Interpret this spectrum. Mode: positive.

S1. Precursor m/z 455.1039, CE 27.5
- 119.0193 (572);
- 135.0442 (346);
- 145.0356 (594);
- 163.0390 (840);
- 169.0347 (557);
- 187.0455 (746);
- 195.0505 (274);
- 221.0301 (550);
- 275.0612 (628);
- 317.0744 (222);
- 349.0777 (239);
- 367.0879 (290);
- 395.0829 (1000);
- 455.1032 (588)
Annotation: Level 4: C19H16FN8O3S+.
Assigned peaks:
- 187.0455 = C6H8FN4S+
- 221.0301 = C9H6FN4S+
- 349.0777 = C15H14FN4O3S+
- 367.0879 = C16H12FN8S+ loss of C3H4O3
- 395.0829 = C17H12FN8OS+ loss of C2H4O2
- 455.1032 = precursor

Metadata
Organism listed for the study: Schisandra chinensis
Acquired on: Q Exactive
Project: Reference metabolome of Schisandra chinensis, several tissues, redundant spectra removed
